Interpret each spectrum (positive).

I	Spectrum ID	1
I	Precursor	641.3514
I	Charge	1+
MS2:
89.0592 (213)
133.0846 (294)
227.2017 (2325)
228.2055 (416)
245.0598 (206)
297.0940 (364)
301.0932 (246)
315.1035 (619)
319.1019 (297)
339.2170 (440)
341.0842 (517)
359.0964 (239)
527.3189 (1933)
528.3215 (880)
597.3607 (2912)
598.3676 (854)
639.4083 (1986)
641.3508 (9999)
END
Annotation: Ion C31H54NaO12+, likely [M+Na]+ of C31H54O12; structure open. (p = 0.93). Retention 369 s.
Annotated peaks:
  641.3508 C31H54NaO12+ (precursor)
  597.3607 C30H54NaO10+ (CO2 lost)
  359.0964 C15H19O10+
  341.0842 C13H18NaO9+
  339.2170 C19H31O5+
  319.1019 C13H19O9+
  315.1035 C12H20NaO8+
  297.0940 C12H18NaO7+
  245.0598 C17H9O2+
  89.0592 C4H9O2+

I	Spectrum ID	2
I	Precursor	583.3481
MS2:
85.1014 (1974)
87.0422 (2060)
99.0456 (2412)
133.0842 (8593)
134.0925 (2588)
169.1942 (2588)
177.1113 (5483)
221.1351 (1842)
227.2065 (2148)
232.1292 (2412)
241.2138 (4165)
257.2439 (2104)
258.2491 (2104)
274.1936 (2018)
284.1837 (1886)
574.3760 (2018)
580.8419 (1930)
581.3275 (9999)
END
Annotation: No confident match or formula. Retention 370 s.

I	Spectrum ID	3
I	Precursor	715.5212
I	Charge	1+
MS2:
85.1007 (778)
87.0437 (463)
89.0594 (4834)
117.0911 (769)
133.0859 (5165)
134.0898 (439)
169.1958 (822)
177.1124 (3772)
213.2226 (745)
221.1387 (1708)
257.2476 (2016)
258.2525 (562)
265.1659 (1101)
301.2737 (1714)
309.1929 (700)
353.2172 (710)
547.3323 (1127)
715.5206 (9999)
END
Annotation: Ion C36H75O13+, likely [M+H]+ of C36H74O13; structure open. Likely class: Organooxygen compounds. (p = 0.96). Retention 381 s.
Annotated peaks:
  715.5206 C36H75O13+ (precursor)
  547.3323 C24H51O13+
  353.2172 C16H33O8+
  301.2737 C18H37O3+
  257.2476 C16H33O2+
  221.1387 C10H21O5+
  177.1124 C8H17O4+
  169.1958 C12H25+
  133.0859 C6H13O3+
  117.0911 C6H13O2+
  89.0594 C4H9O2+
  87.0437 C4H7O2+
  85.1007 C6H13+
Chance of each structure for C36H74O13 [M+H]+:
  CCCCCCCCCCCCOCCOCCOCCOCCOCCOCCOCCOCCOCCOCCOCCOCCO: 30%
  not listed: 70%

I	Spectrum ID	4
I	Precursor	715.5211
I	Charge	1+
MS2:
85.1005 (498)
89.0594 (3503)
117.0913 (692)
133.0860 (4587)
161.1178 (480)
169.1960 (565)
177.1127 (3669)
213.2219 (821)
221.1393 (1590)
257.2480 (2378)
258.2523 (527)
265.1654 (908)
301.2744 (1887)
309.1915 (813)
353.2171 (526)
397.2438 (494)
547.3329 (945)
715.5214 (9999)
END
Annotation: Ion C36H75O13+, likely [M+H]+ of C36H74O13; structure open. Likely class: Organooxygen compounds. (p = 0.96). Retention 381 s.
Annotated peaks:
  715.5214 C36H75O13+ (precursor)
  547.3329 C24H51O13+
  397.2438 C18H37O9+
  353.2171 C16H33O8+
  309.1915 C14H29O7+
  301.2744 C18H37O3+
  265.1654 C12H25O6+
  257.2480 C16H33O2+
  213.2219 C14H29O+
  177.1127 C8H17O4+
  161.1178 C8H17O3+
  133.0860 C6H13O3+
  117.0913 C6H13O2+
  89.0594 C4H9O2+
  85.1005 C6H13+
Chance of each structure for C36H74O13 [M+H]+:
  CCCCCCCCCCCCOCCOCCOCCOCCOCCOCCOCCOCCOCCOCCOCCOCCO: 30%
  not listed: 70%

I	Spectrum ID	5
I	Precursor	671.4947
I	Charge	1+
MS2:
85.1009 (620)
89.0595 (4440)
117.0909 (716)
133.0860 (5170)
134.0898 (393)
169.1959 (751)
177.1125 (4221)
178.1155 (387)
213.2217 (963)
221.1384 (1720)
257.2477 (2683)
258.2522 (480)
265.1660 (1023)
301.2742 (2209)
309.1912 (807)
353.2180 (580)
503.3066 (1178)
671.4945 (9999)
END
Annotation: Ion C34H71O12+, likely [M+H]+ of C34H70O12; structure open. Likely class: Organooxygen compounds. (p = 0.96). Retention 382 s.
Annotated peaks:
  671.4945 C34H71O12+ (precursor)
  503.3066 C22H47O12+
  353.2180 C16H33O8+
  309.1912 C14H29O7+
  301.2742 C18H37O3+
  257.2477 C16H33O2+
  221.1384 C10H21O5+
  213.2217 C14H29O+
  177.1125 C8H17O4+
  169.1959 C12H25+
  133.0860 C6H13O3+
  117.0909 C6H13O2+
  89.0595 C4H9O2+
  85.1009 C6H13+
Chance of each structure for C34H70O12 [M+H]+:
  CCCCCCCCCCCCOCCOCCOCCOCCOCCOCCOCCOCCOCCOCCOCCO: 45%
  not listed: 55%

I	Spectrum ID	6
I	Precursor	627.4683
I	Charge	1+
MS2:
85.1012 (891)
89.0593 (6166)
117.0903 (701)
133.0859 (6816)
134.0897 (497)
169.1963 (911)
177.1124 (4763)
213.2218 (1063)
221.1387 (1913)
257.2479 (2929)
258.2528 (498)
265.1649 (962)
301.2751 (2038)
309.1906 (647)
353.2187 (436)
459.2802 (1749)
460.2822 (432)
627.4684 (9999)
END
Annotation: Ion C32H67O11+, likely [M+H]+ of C32H66O11; structure open. (p = 0.98). Retention 382 s.
Annotated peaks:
  627.4684 C32H67O11+ (precursor)
  459.2802 C20H43O11+
  309.1906 C14H29O7+
  265.1649 C12H25O6+
  257.2479 C16H33O2+
  221.1387 C10H21O5+
  213.2218 C14H29O+
  177.1124 C8H17O4+
  133.0859 C6H13O3+
  117.0903 C6H13O2+
  89.0593 C4H9O2+
  85.1012 C6H13+
Chance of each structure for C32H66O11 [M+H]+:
  CCCCCCCCCCCCOCCOCCOCCOCCOCCOCCOCCOCCOCCOCCO: 46%
  not listed: 54%

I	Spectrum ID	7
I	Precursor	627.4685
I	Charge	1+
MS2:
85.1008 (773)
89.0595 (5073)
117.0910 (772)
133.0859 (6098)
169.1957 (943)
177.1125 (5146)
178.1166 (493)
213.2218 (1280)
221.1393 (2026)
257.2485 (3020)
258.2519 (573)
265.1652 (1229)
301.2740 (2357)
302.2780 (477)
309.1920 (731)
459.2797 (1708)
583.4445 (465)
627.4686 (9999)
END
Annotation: Ion C32H67O11+, likely [M+H]+ of C32H66O11; structure open. (p = 0.98). Retention 383 s.
Annotated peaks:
  627.4686 C32H67O11+ (precursor)
  459.2797 C20H43O11+
  301.2740 C18H37O3+
  265.1652 C12H25O6+
  213.2218 C14H29O+
  177.1125 C8H17O4+
  169.1957 C12H25+
  133.0859 C6H13O3+
  117.0910 C6H13O2+
  89.0595 C4H9O2+
  85.1008 C6H13+
Chance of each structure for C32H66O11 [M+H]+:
  CCCCCCCCCCCCOCCOCCOCCOCCOCCOCCOCCOCCOCCOCCO: 46%
  not listed: 54%

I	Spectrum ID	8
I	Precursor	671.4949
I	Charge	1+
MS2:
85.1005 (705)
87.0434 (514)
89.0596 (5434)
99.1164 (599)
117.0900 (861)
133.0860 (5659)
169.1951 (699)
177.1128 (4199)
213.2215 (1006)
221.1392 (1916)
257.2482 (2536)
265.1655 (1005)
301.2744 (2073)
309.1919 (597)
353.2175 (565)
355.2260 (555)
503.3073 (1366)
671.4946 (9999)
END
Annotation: Ion C34H71O12+, likely [M+H]+ of C34H70O12; structure open. Likely class: Organooxygen compounds. (p = 0.96). Retention 383 s.
Annotated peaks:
  671.4946 C34H71O12+ (precursor)
  503.3073 C22H47O12+
  355.2260 C23H31O3+
  353.2175 C16H33O8+
  309.1919 C14H29O7+
  301.2744 C18H37O3+
  265.1655 C12H25O6+
  257.2482 C16H33O2+
  221.1392 C10H21O5+
  213.2215 C14H29O+
  177.1128 C8H17O4+
  169.1951 C12H25+
  133.0860 C6H13O3+
  117.0900 C6H13O2+
  99.1164 C7H15+
  89.0596 C4H9O2+
  87.0434 C4H7O2+
  85.1005 C6H13+
Chance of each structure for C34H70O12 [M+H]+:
  CCCCCCCCCCCCOCCOCCOCCOCCOCCOCCOCCOCCOCCOCCOCCO: 45%
  not listed: 55%

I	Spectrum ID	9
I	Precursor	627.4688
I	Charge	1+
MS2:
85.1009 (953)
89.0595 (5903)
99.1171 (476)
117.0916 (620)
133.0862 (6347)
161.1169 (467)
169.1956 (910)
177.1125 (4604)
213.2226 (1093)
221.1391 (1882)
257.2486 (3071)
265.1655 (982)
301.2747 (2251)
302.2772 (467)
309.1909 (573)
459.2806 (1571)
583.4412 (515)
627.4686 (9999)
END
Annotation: Ion C32H67O11+, likely [M+H]+ of C32H66O11; structure open. Likely class: Organooxygen compounds. (p = 0.98). Retention 384 s.
Annotated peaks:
  627.4686 C32H67O11+ (precursor)
  583.4412 C30H63O10+ (C2H4O lost)
  459.2806 C20H43O11+
  309.1909 C14H29O7+
  301.2747 C18H37O3+
  265.1655 C12H25O6+
  221.1391 C10H21O5+
  177.1125 C8H17O4+
  169.1956 C12H25+
  161.1169 C8H17O3+
  133.0862 C6H13O3+
  117.0916 C6H13O2+
  99.1171 C7H15+
  89.0595 C4H9O2+
  85.1009 C6H13+
Chance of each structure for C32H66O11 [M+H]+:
  CCCCCCCCCCCCOCCOCCOCCOCCOCCOCCOCCOCCOCCOCCO: 46%
  not listed: 54%

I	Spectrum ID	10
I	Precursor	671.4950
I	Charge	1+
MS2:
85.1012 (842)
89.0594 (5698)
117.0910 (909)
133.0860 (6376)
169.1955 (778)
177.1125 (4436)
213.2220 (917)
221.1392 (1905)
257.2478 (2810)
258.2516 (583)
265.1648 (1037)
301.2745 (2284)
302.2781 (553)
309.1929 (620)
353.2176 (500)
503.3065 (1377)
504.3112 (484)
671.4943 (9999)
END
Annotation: Ion C34H71O12+, likely [M+H]+ of C34H70O12; structure open. Likely class: Organooxygen compounds. (p = 0.96). Retention 384 s.
Annotated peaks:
  671.4943 C34H71O12+ (precursor)
  503.3065 C22H47O12+
  353.2176 C16H33O8+
  301.2745 C18H37O3+
  265.1648 C12H25O6+
  257.2478 C16H33O2+
  213.2220 C14H29O+
  177.1125 C8H17O4+
  169.1955 C12H25+
  133.0860 C6H13O3+
  117.0910 C6H13O2+
  89.0594 C4H9O2+
  85.1012 C6H13+
Chance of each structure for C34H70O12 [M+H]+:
  CCCCCCCCCCCCOCCOCCOCCOCCOCCOCCOCCOCCOCCOCCOCCO: 45%
  not listed: 55%

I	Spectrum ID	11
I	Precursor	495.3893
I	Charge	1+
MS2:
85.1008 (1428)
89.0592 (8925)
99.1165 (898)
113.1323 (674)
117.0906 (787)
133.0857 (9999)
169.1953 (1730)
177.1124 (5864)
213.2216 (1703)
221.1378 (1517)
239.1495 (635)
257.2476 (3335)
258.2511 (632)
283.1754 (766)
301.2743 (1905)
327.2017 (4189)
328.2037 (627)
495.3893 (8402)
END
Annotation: Level 3: related to the [M+H]+ ion of Laureth-5, CCCCCCCCCCCCOCCOCCOCCOCCOCCO, with +C4H8O2 (+88.0524 Da). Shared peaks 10, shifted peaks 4. So [M+H]+ of C26H54O8. The link is tentative. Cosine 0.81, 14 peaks. Retention 386 s.
Annotated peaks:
  495.3893 C26H55O8+ (precursor)
  327.2017 C14H31O8+
  283.1754 C12H27O7+
  257.2476 C16H33O2+
  239.1495 C10H23O6+
  221.1378 C10H21O5+
  177.1124 C8H17O4+
  169.1953 C12H25+
  133.0857 C6H13O3+
  117.0906 C6H13O2+
  113.1323 C8H17+
  99.1165 C7H15+
  89.0592 C4H9O2+
  85.1008 C6H13+

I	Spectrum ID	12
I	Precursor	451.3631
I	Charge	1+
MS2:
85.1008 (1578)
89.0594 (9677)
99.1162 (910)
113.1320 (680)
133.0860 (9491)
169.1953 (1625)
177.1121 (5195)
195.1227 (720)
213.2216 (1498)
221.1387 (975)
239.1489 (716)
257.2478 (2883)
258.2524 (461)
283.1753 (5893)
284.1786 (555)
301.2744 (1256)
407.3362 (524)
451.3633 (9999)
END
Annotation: Ion C24H51O7+, likely [M+H]+ of C24H50O7; structure open. (p = 0.99). Retention 386 s.
Annotated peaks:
  451.3633 C24H51O7+ (precursor)
  407.3362 C22H47O6+ (C2H4O lost)
  301.2744 C18H37O3+
  283.1753 C12H27O7+
  257.2478 C16H33O2+
  239.1489 C10H23O6+
  213.2216 C14H29O+
  195.1227 C8H19O5+
  169.1953 C12H25+
  113.1320 C8H17+
  99.1162 C7H15+
  85.1008 C6H13+
Chance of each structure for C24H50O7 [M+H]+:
  Hexaethylene glycol monododecyl ether, CCCCCCCCCCCCOCCOCCOCCOCCOCCOCCO: 46%
  not listed: 54%

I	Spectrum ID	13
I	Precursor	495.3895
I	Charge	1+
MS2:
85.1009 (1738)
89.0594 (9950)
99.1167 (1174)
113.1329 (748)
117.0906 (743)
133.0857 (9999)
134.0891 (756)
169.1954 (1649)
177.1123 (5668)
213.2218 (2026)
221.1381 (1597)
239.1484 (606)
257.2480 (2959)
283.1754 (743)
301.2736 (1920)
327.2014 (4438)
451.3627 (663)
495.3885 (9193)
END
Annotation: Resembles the [M+H]+ spectrum of Laureth-5 (CCCCCCCCCCCCOCCOCCOCCOCCOCCO, m/z 407.3367); the precursor differs by +C4H8O2. 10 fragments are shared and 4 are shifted. Likely C26H54O8, observed as [M+H]+. Treat the relationship as a lead only. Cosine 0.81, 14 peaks. Retention 387 s.
Annotated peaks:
  495.3885 C26H55O8+ (precursor)
  327.2014 C14H31O8+
  283.1754 C12H27O7+
  257.2480 C16H33O2+
  239.1484 C10H23O6+
  221.1381 C10H21O5+
  177.1123 C8H17O4+
  169.1954 C12H25+
  133.0857 C6H13O3+
  117.0906 C6H13O2+
  113.1329 C8H17+
  99.1167 C7H15+
  89.0594 C4H9O2+
  85.1009 C6H13+

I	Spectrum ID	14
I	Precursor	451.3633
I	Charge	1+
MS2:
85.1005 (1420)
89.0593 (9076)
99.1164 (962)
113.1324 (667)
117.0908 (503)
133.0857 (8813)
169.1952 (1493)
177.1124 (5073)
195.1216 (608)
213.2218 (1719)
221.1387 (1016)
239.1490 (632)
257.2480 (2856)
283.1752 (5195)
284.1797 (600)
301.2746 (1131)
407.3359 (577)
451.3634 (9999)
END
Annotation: Level 3: related to the [M+H]+ ion of Laureth-5, CCCCCCCCCCCCOCCOCCOCCOCCOCCO, with +C2H4O (+44.0262 Da). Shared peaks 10, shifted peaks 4. That gives C24H50O7 ([M+H]+). The link is tentative. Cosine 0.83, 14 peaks. Retention 387 s.
Annotated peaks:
  451.3634 C24H51O7+ (precursor)
  407.3359 C22H47O6+ (C2H4O lost)
  283.1752 C12H27O7+
  239.1490 C10H23O6+
  213.2218 C14H29O+
  195.1216 C8H19O5+
  169.1952 C12H25+
  117.0908 C6H13O2+
  113.1324 C8H17+
  99.1164 C7H15+
  85.1005 C6H13+

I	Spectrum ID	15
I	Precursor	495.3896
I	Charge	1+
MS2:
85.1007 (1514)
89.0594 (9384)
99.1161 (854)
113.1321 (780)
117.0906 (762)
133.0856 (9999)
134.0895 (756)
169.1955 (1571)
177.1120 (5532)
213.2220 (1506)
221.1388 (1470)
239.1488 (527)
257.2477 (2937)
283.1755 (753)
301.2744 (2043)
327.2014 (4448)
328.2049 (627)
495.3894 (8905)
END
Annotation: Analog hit: Laureth-5 | CCCCCCCCCCCCOCCOCCOCCOCCOCCO | [M+H]+ | delta +88.0524 | +C4H8O2. (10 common, 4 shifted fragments) Likely C26H54O8, observed as [M+H]+. The formula is firmer than the structure. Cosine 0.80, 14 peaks. Retention 387 s.
Annotated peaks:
  495.3894 C26H55O8+ (precursor)
  327.2014 C14H31O8+
  283.1755 C12H27O7+
  257.2477 C16H33O2+
  239.1488 C10H23O6+
  221.1388 C10H21O5+
  177.1120 C8H17O4+
  169.1955 C12H25+
  133.0856 C6H13O3+
  117.0906 C6H13O2+
  113.1321 C8H17+
  99.1161 C7H15+
  89.0594 C4H9O2+
  85.1007 C6H13+

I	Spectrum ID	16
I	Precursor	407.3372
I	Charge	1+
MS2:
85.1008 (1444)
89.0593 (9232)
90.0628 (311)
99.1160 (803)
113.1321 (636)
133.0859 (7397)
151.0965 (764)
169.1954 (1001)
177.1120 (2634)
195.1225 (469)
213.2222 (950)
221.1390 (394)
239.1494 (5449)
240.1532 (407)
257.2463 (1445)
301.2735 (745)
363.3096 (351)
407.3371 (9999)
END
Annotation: [M+H]+ of Laureth-5 (C22H46O6); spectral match. CCCCCCCCCCCCOCCOCCOCCOCCOCCO Chain, branch and double-bond positions are not determined. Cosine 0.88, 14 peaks. Retention 388 s.
Annotated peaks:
  407.3371 C22H47O6+ (precursor)
  239.1494 C10H23O6+
  195.1225 C8H19O5+
  169.1954 C12H25+
  151.0965 C6H15O4+
  113.1321 C8H17+
  99.1160 C7H15+
  85.1008 C6H13+

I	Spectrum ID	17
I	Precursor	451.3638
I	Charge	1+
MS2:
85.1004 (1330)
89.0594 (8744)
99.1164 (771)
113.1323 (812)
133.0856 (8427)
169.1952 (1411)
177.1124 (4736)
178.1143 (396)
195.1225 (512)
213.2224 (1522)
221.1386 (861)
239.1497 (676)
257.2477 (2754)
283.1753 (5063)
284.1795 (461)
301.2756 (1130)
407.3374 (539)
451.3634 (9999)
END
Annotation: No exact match. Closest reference: Laureth-5, CCCCCCCCCCCCOCCOCCOCCOCCOCCO ([M+H]+ 407.3367), shifted by +44.0262 (+C2H4O). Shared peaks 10, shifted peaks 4. Ion C24H51O7+, neutral C24H50O7. The formula is firmer than the structure. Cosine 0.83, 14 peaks. Retention 388 s.
Annotated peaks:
  451.3634 C24H51O7+ (precursor)
  407.3374 C22H47O6+ (C2H4O lost)
  283.1753 C12H27O7+
  239.1497 C10H23O6+
  195.1225 C8H19O5+
  169.1952 C12H25+
  113.1323 C8H17+
  99.1164 C7H15+
  85.1004 C6H13+

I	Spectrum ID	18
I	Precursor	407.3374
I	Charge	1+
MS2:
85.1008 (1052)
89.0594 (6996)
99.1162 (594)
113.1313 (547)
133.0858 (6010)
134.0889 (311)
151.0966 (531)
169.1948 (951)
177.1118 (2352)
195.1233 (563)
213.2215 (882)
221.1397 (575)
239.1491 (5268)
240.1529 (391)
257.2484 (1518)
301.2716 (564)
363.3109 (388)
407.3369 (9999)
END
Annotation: [M+H]+ of Laureth-5 (C22H46O6); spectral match. CCCCCCCCCCCCOCCOCCOCCOCCOCCO The spectrum does not place double bonds or branches. Belongs to Organic oxygen compounds > Organooxygen compounds. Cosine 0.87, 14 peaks. Retention 388 s.
Annotated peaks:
  407.3369 C22H47O6+ (precursor)
  239.1491 C10H23O6+
  195.1233 C8H19O5+
  169.1948 C12H25+
  151.0966 C6H15O4+
  99.1162 C7H15+
  85.1008 C6H13+

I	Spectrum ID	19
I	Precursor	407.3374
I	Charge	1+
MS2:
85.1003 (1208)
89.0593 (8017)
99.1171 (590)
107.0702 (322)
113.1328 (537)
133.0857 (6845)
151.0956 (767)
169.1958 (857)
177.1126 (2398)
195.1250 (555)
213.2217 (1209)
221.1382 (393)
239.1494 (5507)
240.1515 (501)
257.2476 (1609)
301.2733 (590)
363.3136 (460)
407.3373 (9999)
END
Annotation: Level 2: Laureth-5 | C22H46O6 | [M+H]+ | CCCCCCCCCCCCOCCOCCOCCOCCOCCO The spectrum does not place double bonds or branches. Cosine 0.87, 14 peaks. Retention 389 s.
Annotated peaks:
  407.3373 C22H47O6+ (precursor)
  239.1494 C10H23O6+
  169.1958 C12H25+
  151.0956 C6H15O4+
  113.1328 C8H17+
  99.1171 C7H15+
  85.1003 C6H13+

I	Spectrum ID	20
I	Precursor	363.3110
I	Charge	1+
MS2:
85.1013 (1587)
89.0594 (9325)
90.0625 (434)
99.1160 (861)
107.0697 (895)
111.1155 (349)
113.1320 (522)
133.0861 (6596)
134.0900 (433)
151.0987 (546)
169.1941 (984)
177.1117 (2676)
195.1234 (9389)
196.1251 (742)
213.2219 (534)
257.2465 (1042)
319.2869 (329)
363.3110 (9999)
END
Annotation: [M+H]+ of C20H42O5. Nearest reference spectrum 3,6,9,12-Tetraoxatetracosan-1-ol, C(CCCCCCCCC)CCOCCOCCOCCOCCO; the fit is partial, so an isomer is as likely. The spectrum does not place double bonds or branches. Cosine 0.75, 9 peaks. Retention 390 s.
Annotated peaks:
  363.3110 C20H43O5+ (precursor)
  257.2465 C16H33O2+
  213.2219 C14H29O+
  195.1234 C8H19O5+
  169.1941 C12H25+

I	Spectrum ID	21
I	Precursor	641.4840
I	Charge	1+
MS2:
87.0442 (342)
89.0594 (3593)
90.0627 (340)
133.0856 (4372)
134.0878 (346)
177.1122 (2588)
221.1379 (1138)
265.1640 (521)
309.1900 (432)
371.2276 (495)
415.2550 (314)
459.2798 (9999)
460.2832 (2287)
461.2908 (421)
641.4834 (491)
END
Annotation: Ion C33H69O11+, likely [M+H]+ of C33H68O11; structure open. Likely class: Organooxygen compounds. (p = 0.94). Retention 396 s.
Annotated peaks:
  641.4834 C33H69O11+ (precursor)
  459.2798 C20H43O11+
  371.2276 C16H35O9+
  309.1900 C14H29O7+
  265.1640 C12H25O6+
  221.1379 C10H21O5+
  177.1122 C8H17O4+
  133.0856 C6H13O3+
  89.0594 C4H9O2+
Chance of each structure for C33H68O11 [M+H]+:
  CCCCCCCCCCCC(C)OCCOCCOCCOCCOCCOCCOCCOCCOCCOCCO: 24%
  C13-Alcohol-10-ethoxylate, CCCCCCCCCCCCCOCCOCCOCCOCCOCCOCCOCCOCCOCCOCCO: 4%
  not listed: 72%

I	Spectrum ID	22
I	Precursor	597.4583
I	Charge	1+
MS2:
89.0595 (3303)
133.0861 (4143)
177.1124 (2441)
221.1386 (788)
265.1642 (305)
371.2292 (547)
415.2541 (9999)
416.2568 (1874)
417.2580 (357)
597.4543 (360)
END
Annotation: Ion C31H65O10+, likely [M+H]+ of C31H64O10; structure open. (p = 0.95). Retention 397 s.
Annotated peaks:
  597.4543 C31H65O10+ (precursor)
  415.2541 C18H39O10+
  221.1386 C10H21O5+
  177.1124 C8H17O4+
  133.0861 C6H13O3+
  89.0595 C4H9O2+
Chance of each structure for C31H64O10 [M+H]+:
  CCCCCCCCCCCC(C)OCCOCCOCCOCCOCCOCCOCCOCCOCCO (in silico): 7%
  CCCCCCCCCCCCCOCCOCCOCCOCCOCCOCCOCCOCCOCCO: 6%
  CCCCCCCC(CCCCC)OCCOCCOCCOCCOCCOCCOCCOCCOCCO: 4%
  not listed: 83%

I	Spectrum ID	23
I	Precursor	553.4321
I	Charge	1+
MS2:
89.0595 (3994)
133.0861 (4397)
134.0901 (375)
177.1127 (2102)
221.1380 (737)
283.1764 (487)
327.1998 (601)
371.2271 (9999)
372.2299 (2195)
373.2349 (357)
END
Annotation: Ion C29H61O9+, likely [M+H]+ of C29H60O9; structure open. (p = 0.95). Retention 400 s.
Annotated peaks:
  371.2271 C16H35O9+
  327.1998 C14H31O8+
  221.1380 C10H21O5+
  177.1127 C8H17O4+
  133.0861 C6H13O3+
  89.0595 C4H9O2+
Chance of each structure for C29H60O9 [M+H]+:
  CCCCCCCCCCCCCOCCOCCOCCOCCOCCOCCOCCOCCO: 36%
  CC(C)CCCCCCCCCCOCCOCCOCCOCCOCCOCCOCCOCCO: 5%
  not listed: 59%

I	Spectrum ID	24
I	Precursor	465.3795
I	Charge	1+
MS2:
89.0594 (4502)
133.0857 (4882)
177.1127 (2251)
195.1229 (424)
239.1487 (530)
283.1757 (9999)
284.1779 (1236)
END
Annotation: Ion C25H53O7+, likely [M+H]+ of C25H52O7; structure open. (p = 0.98). Retention 401 s.
Annotated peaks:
  283.1757 C12H27O7+
  239.1487 C10H23O6+
  195.1229 C8H19O5+
Chance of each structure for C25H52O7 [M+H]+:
  CCCCCCCCCCCCCOCCOCCOCCOCCOCCOCCO: 34%
  CC(C)CCCCCCCCCCOCCOCCOCCOCCOCCOCCO: 13%
  not listed: 53%

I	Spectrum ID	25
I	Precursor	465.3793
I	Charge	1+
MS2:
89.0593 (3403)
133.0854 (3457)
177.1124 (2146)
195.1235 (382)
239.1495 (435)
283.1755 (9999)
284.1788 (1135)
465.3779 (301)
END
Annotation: Ion C25H53O7+, likely [M+H]+ of C25H52O7; structure open. (p = 0.98). Retention 402 s.
Annotated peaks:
  465.3779 C25H53O7+ (precursor)
  283.1755 C12H27O7+
  239.1495 C10H23O6+
Chance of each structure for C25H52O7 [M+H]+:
  CCCCCCCCCCCCCOCCOCCOCCOCCOCCOCCO: 34%
  CC(C)CCCCCCCCCCOCCOCCOCCOCCOCCOCCO: 13%
  not listed: 53%

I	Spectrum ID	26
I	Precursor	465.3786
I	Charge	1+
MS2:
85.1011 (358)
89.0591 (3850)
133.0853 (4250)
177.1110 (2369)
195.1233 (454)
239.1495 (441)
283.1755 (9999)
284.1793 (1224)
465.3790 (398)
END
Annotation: Ion C25H53O7+, likely [M+H]+ of C25H52O7; structure open. (p = 0.98). Retention 402 s.
Annotated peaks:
  465.3790 C25H53O7+ (precursor)
  283.1755 C12H27O7+
  239.1495 C10H23O6+
  195.1233 C8H19O5+
Chance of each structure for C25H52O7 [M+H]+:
  CCCCCCCCCCCCCOCCOCCOCCOCCOCCOCCO: 34%
  CC(C)CCCCCCCCCCOCCOCCOCCOCCOCCOCCO: 13%
  not listed: 53%

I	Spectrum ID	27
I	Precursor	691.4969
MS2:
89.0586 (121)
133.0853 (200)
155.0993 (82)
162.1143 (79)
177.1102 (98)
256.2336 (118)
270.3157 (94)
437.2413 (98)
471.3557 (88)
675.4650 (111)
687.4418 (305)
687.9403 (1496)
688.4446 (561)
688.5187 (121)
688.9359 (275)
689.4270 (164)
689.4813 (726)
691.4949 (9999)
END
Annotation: No annotation. Retention 406 s.

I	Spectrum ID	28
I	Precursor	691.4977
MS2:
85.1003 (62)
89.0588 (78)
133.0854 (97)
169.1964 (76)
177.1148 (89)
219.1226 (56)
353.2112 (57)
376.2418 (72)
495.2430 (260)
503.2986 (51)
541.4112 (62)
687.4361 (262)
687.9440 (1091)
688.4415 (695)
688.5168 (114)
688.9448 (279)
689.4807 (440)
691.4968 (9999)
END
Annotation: No annotation. Retention 407 s.

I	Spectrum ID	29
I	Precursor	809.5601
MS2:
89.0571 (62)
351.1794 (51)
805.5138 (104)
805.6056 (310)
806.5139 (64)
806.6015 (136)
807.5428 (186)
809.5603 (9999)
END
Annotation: No annotation. Retention 407 s.
